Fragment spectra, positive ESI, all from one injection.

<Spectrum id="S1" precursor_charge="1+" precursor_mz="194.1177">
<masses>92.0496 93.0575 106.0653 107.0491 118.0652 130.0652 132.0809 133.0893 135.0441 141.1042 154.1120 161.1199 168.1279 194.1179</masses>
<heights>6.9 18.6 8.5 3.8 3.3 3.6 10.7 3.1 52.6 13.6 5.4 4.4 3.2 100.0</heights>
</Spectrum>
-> Ion formula C11H16NO2+; adduct and structure open. Observed at 316 s.
Fragment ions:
  194.1179: precursor
  135.0441: C8H7O2+ loss of C3H9N
  132.0809: C9H10N+ loss of C2H6O2
  130.0652: C9H8N+ loss of C2H8O2
  118.0652: C8H8N+ loss of C3H8O2
  107.0491: C7H7O+ loss of C4H9NO
  106.0653: C7H8N+ loss of C4H8O2
  93.0575: C6H7N+•
  92.0496: C6H6N+

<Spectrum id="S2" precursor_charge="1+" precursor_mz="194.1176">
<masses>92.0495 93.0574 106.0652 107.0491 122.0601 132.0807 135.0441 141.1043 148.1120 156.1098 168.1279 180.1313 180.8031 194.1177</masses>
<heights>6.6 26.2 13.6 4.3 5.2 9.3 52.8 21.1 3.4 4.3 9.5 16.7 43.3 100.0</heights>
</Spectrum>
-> Ion formula C11H16NO2+; adduct and structure open. Observed at 347 s.
Fragment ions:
  194.1177: precursor
  148.1120: C10H14N+ loss of CH2O2
  135.0441: C8H7O2+ loss of C3H9N
  132.0807: C9H10N+ loss of C2H6O2
  122.0601: C7H8NO+ loss of C4H8O
  107.0491: C7H7O+ loss of C4H9NO
  106.0652: C7H8N+ loss of C4H8O2
  93.0574: C6H7N+•
  92.0495: C6H6N+

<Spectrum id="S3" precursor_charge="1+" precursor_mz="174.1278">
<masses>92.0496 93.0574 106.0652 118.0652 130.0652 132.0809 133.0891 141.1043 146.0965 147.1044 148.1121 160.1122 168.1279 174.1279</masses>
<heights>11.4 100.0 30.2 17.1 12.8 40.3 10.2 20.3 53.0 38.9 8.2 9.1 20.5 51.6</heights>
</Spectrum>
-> Ion formula C12H16N+; adduct and structure open. Observed at 394 s.
Fragment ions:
  174.1279: precursor
  160.1122: C11H14N+ loss of CH2
  148.1121: C10H14N+ loss of C2H2
  147.1044: C10H13N+•
  146.0965: C10H12N+ loss of C2H4
  133.0891: C9H11N+•
  132.0809: C9H10N+ loss of C3H6
  130.0652: C9H8N+ loss of C3H8
  118.0652: C8H8N+ loss of C4H8
  106.0652: C7H8N+ loss of C5H8
  93.0574: C6H7N+•
  92.0496: C6H6N+ loss of C6H10

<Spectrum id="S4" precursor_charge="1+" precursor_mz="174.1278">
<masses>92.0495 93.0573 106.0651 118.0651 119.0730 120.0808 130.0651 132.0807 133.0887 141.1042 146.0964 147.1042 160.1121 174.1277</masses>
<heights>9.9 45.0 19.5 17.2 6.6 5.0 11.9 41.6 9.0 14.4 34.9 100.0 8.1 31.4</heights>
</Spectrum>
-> Ion formula C12H16N+; adduct and structure open. Observed at 406 s.
Fragment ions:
  174.1277: precursor
  160.1121: C11H14N+ loss of CH2
  147.1042: C10H13N+•
  146.0964: C10H12N+ loss of C2H4
  132.0807: C9H10N+ loss of C3H6
  130.0651: C9H8N+ loss of C3H8
  120.0808: C8H10N+ loss of C4H6
  118.0651: C8H8N+ loss of C4H8
  106.0651: C7H8N+ loss of C5H8
  93.0573: C6H7N+•
  92.0495: C6H6N+ loss of C6H10

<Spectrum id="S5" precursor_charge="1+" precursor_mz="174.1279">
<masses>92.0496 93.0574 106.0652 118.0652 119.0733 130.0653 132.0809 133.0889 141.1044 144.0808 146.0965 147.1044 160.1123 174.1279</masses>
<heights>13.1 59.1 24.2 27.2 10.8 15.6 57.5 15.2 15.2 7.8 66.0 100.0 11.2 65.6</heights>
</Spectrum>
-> Ion formula C12H16N+; adduct and structure open. Observed at 415 s.
Fragment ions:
  174.1279: precursor
  160.1123: C11H14N+ loss of CH2
  147.1044: C10H13N+•
  146.0965: C10H12N+ loss of C2H4
  144.0808: C10H10N+ loss of C2H6
  132.0809: C9H10N+ loss of C3H6
  130.0653: C9H8N+ loss of C3H8
  119.0733: C8H9N+•
  118.0652: C8H8N+ loss of C4H8
  106.0652: C7H8N+ loss of C5H8
  93.0574: C6H7N+•
  92.0496: C6H6N+ loss of C6H10

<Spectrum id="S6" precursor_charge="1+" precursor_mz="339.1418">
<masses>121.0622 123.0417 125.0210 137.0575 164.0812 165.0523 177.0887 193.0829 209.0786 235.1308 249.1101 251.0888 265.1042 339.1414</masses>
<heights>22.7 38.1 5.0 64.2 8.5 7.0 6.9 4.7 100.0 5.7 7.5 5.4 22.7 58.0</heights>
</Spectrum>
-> Likely formula C15H24O7 ([M+Na]+, ion C15H24NaO7+). Observed at 422 s.
Fragment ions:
  339.1414: precursor
  265.1042: C12H18NaO5+ loss of C3H6O2
  251.0888: C11H16NaO5+ loss of C4H8O2
  249.1101: C12H18NaO4+ loss of C3H6O3
  235.1308: C12H20NaO3+
  209.0786: C9H14NaO4+
  193.0829: C9H14NaO3+
  177.0887: C9H14NaO2+
  165.0523: C7H10NaO3+
  137.0575: C6H10NaO2+
  125.0210: C4H6NaO3+
  123.0417: C5H8NaO2+
  121.0622: C6H10NaO+

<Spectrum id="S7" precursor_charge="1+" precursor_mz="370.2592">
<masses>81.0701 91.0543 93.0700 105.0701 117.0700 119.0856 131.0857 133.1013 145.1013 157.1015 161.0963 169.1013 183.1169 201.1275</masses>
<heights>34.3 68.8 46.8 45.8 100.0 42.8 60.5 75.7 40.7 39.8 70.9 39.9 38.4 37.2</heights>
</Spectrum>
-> Ion formula C20H36NO5+; adduct and structure open. Observed at 461 s.
Fragment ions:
  201.1275: C14H17O+
  183.1169: C14H15+
  169.1013: C13H13+
  161.0963: C11H13O+
  157.1015: C12H13+
  145.1013: C11H13+
  133.1013: C10H13+
  131.0857: C10H11+
  119.0856: C9H11+
  117.0700: C9H9+
  105.0701: C8H9+
  93.0700: C7H9+
  91.0543: C7H7+
  81.0701: C6H9+

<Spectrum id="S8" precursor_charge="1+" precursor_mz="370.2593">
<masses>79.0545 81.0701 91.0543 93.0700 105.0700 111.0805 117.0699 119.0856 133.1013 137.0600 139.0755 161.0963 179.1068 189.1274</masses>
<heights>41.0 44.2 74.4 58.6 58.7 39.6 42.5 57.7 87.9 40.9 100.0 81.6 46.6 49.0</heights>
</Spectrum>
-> Ion formula C20H36NO5+; adduct and structure open. Observed at 473 s.
Fragment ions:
  189.1274: C13H17O+
  179.1068: C11H15O2+
  161.0963: C11H13O+
  139.0755: C8H11O2+
  137.0600: C8H9O2+
  133.1013: C10H13+
  119.0856: C9H11+
  117.0699: C9H9+
  111.0805: C7H11O+
  105.0700: C8H9+
  93.0700: C7H9+
  91.0543: C7H7+
  81.0701: C6H9+
  79.0545: C6H7+

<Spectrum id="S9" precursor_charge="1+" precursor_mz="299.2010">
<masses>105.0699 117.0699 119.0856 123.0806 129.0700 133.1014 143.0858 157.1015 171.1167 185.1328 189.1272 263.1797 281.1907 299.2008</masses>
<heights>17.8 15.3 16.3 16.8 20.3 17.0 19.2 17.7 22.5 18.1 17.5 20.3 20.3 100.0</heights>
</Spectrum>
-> Ion formula C20H27O2+; adduct and structure open. Observed at 477 s.
Fragment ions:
  299.2008: precursor
  281.1907: C20H25O+ loss of H2O
  263.1797: C20H23+ loss of 2 H2O
  189.1272: C13H17O+
  185.1328: C14H17+
  171.1167: C13H15+
  157.1015: C12H13+
  143.0858: C11H11+
  133.1014: C10H13+
  129.0700: C10H9+
  123.0806: C8H11O+
  119.0856: C9H11+
  117.0699: C9H9+
  105.0699: C8H9+

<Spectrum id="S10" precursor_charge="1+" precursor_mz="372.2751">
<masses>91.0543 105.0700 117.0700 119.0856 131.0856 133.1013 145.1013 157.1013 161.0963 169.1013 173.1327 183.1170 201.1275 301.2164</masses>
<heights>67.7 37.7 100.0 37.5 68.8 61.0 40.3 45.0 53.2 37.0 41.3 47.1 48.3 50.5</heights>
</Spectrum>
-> Likely formula C20H34O5 ([M+NH4]+, ion C20H38NO5+). Likely class: Fatty Acyls. Observed at 489 s.
Fragment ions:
  301.2164: C20H29O2+ loss of H9NO3
  201.1275: C14H17O+
  183.1170: C14H15+
  173.1327: C13H17+
  169.1013: C13H13+
  161.0963: C11H13O+
  157.1013: C12H13+
  145.1013: C11H13+
  133.1013: C10H13+
  131.0856: C10H11+
  119.0856: C9H11+
  117.0700: C9H9+
  105.0700: C8H9+
  91.0543: C7H7+
Ranked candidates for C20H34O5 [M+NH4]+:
  13,14-dihydro-15-keto-PGF2alpha (LMFA03010027), CCCCCC(=O)CCC1C(O)CC(O)C1CC=CCCCC(=O)O (35%)
  none of these (65%)

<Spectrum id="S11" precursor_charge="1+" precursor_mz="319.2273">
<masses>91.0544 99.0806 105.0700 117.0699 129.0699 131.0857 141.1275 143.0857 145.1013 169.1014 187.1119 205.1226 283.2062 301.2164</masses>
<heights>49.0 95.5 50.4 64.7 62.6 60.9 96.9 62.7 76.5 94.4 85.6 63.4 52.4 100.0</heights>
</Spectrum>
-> Ion formula C20H31O3+; adduct and structure open. Observed at 489 s.
Fragment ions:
  301.2164: C20H29O2+ loss of H2O
  283.2062: C20H27O+ loss of 2 H2O
  205.1226: C13H17O2+
  187.1119: C13H15O+
  169.1014: C13H13+
  145.1013: C11H13+
  143.0857: C11H11+
  141.1275: C9H17O+
  131.0857: C10H11+
  129.0699: C10H9+
  117.0699: C9H9+
  105.0700: C8H9+
  99.0806: C6H11O+
  91.0544: C7H7+

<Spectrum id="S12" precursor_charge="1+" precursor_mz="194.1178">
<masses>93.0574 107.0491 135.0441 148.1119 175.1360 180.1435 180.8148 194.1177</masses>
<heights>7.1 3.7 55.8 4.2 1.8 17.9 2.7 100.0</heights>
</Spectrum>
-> Likely formula C11H15NO2 ([M+H]+, ion C11H16NO2+). Observed at 494 s.
Fragment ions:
  194.1177: precursor
  148.1119: C10H14N+ loss of CH2O2
  135.0441: C8H7O2+ loss of C3H9N
  107.0491: C7H7O+ loss of C4H9NO
  93.0574: C6H7N+•

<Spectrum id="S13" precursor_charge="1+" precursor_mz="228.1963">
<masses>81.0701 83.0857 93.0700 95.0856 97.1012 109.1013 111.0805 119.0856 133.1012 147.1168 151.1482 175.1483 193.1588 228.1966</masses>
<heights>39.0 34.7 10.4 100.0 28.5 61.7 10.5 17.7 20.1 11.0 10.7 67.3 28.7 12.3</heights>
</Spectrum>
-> Ion formula C13H26NO2+; adduct and structure open. Observed at 495 s.
Fragment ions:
  228.1966: precursor
  193.1588: C13H21O+ loss of H2O + NH3
  175.1483: C13H19+ loss of 2 H2O + NH3
  151.1482: C11H19+ loss of C2H7NO2
  147.1168: C11H15+ loss of C2H11NO2
  133.1012: C10H13+ loss of C3H13NO2
  119.0856: C9H11+
  111.0805: C7H11O+
  109.1013: C8H13+
  97.1012: C7H13+
  95.0856: C7H11+
  93.0700: C7H9+
  83.0857: C6H11+
  81.0701: C6H9+

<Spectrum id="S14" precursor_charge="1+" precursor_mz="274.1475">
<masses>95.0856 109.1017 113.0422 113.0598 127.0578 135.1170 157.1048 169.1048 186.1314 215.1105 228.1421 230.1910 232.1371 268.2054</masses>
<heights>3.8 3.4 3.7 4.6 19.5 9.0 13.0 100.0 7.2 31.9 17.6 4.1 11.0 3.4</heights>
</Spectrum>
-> Likely formula C13H23NO3S ([M+H]+, ion C13H24NO3S+). Likely class: Carboxylic acids and derivatives. Observed at 500 s.
Fragment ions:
  232.1371: C11H22NO2S+ loss of C2H2O
  228.1421: C12H22NOS+ loss of CH2O2
  215.1105: C11H19O2S+ loss of C2H5NO
  186.1314: C10H20NS+ loss of C3H4O3
  169.1048: C10H17S+
  157.1048: C9H17S+
  135.1170: C10H15+
  127.0578: C7H11S+
  113.0598: C6H9O2+

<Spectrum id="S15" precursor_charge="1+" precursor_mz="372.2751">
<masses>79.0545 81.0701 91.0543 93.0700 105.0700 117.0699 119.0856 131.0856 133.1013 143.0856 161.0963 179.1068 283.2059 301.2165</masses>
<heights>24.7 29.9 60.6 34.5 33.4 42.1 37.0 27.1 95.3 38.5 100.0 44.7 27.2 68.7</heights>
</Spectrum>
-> Likely formula C20H34O5 ([M+NH4]+, ion C20H38NO5+). Likely class: Fatty Acyls. Observed at 502 s.
Fragment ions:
  301.2165: C20H29O2+ loss of H9NO3
  283.2059: C20H27O+ loss of H11NO4
  179.1068: C11H15O2+
  161.0963: C11H13O+
  143.0856: C11H11+
  133.1013: C10H13+
  131.0856: C10H11+
  119.0856: C9H11+
  117.0699: C9H9+
  105.0700: C8H9+
  93.0700: C7H9+
  91.0543: C7H7+
  81.0701: C6H9+
  79.0545: C6H7+
Ranked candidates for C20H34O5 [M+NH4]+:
  13,14-dihydro-15-keto-PGF2alpha (LMFA03010027), CCCCCC(=O)CCC1C(O)CC(O)C1CC=CCCCC(=O)O (35%)
  none of these (65%)

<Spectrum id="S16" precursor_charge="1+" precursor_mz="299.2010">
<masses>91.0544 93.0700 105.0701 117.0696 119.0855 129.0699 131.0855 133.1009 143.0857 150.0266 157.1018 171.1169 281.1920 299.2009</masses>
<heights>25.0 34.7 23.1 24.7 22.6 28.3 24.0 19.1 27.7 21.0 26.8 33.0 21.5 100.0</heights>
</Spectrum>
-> Ion formula C20H27O2+; adduct and structure open. Observed at 505 s.
Fragment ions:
  299.2009: precursor
  171.1169: C13H15+
  157.1018: C12H13+
  143.0857: C11H11+
  133.1009: C10H13+
  131.0855: C10H11+
  129.0699: C10H9+
  119.0855: C9H11+
  117.0696: C9H9+
  105.0701: C8H9+
  93.0700: C7H9+
  91.0544: C7H7+

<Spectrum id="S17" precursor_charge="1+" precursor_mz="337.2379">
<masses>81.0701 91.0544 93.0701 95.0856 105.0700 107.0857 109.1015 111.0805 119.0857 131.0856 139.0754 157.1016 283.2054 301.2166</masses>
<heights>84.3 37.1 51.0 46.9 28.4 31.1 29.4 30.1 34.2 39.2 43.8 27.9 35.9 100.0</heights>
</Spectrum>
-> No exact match. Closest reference: FA 18:2;O3 ([M+H-H2O]+ 311.2217), shifted by +26.0157 (+C2H2). That gives C20H33O4+. The scaffold is a hypothesis. Observed at 511 s.
Fragment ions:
  301.2166: C20H29O2+ loss of 2 H2O
  283.2054: C20H27O+ loss of 3 H2O
  157.1016: C12H13+
  131.0856: C10H11+
  119.0857: C9H11+
  111.0805: C7H11O+
  109.1015: C8H13+
  107.0857: C8H11+
  105.0700: C8H9+
  95.0856: C7H11+
  93.0701: C7H9+
  91.0544: C7H7+
  81.0701: C6H9+

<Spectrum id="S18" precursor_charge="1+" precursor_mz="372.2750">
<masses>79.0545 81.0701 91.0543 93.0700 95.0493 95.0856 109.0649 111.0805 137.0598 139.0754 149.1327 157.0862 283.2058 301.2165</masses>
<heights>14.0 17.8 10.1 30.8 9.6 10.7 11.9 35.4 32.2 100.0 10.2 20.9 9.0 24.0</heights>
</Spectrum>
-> Likely formula C20H34O5 ([M+NH4]+, ion C20H38NO5+). Likely class: Fatty Acyls. Observed at 514 s.
Fragment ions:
  301.2165: C20H29O2+ loss of H9NO3
  283.2058: C20H27O+ loss of H11NO4
  157.0862: C8H13O3+
  149.1327: C11H17+
  139.0754: C8H11O2+
  137.0598: C8H9O2+
  111.0805: C7H11O+
  109.0649: C7H9O+
  95.0856: C7H11+
  95.0493: C6H7O+
  93.0700: C7H9+
  91.0543: C7H7+
  81.0701: C6H9+
  79.0545: C6H7+

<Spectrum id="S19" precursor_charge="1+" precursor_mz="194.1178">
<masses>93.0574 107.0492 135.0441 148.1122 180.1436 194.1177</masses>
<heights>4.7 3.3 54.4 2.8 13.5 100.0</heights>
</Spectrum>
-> Ion formula C11H16NO2+; adduct and structure open. Observed at 521 s.
Fragment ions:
  194.1177: precursor
  148.1122: C10H14N+ loss of CH2O2
  135.0441: C8H7O2+ loss of C3H9N
  107.0492: C7H7O+ loss of C4H9NO

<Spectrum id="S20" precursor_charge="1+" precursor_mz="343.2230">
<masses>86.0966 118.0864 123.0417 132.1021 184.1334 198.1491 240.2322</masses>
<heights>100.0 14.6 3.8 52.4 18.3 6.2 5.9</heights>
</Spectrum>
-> Likely formula C17H30N2O5 ([M+H]+, ion C17H31N2O5+). Likely class: Carboxylic acids and derivatives. Observed at 522 s.
Fragment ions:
  240.2322: C15H30NO+
  198.1491: C11H20NO2+
  184.1334: C10H18NO2+
  132.1021: C6H14NO2+
  118.0864: C5H12NO2+
  86.0966: C5H12N+
Ranked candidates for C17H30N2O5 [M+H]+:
  CC(C)CC(=O)C(=O)NC(CC(C)C)C(=O)NC(C(=O)O)C(C)C (in silico) (7%)
  CCC(C)C(=O)C(=O)NC(CC(C)C)C(=O)NC(C(=O)O)C(C)C (in silico) (3%)
  none of these (90%)

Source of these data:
Source given for the study: Coral
Instrument: Q Exactive
Title: Coral Organelles
